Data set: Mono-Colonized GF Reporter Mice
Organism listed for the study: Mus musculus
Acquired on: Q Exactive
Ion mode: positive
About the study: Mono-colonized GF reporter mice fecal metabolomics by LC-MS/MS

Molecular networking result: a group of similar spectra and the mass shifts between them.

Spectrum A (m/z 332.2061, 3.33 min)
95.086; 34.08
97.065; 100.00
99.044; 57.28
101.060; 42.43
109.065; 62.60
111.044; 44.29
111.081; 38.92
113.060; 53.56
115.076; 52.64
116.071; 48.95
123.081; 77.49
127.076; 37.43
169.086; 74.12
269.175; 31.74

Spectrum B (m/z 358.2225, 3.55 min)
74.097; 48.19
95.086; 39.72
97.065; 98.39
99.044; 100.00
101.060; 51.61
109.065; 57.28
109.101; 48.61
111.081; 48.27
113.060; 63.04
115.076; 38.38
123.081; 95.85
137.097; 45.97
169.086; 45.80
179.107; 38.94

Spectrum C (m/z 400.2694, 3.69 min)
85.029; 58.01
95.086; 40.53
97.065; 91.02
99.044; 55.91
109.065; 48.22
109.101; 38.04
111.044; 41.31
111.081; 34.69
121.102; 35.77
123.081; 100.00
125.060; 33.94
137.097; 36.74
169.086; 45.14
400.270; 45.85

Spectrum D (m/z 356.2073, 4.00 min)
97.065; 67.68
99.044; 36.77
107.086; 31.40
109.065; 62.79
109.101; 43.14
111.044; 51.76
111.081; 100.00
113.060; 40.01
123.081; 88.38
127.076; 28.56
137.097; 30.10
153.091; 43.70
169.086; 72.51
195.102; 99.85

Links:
B to C: +42.047, +C3H6
D to C: +44.062, +C3H8
A to B: +26.016, +C2H2

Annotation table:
C: Peaks explained: 109.065 C7H9O+, 99.044 C5H7O2+, 97.065 C6H9O+, 85.029 C4H5O2+. Level 3: CAR 14:2;O2 | C21H37NO6 | [M+H]+. The places of the oxygens and of any double bond are not determined.
B: Assigned ions: 99.044 C5H7O2+, 97.065 C6H9O+. Tentative composition C18H32NO6+.
D: Fragments: 195.102 C11H15O3+, 111.081 C7H11O+. Composition C18H30NO6+; not identified further.
A: Fragments: 169.086 C9H13O3+, 115.076 C6H11O2+, 113.060 C6H9O2+, 109.065 C7H9O+, 99.044 C5H7O2+, 97.065 C6H9O+. Composition C16H30NO6+; not identified further.
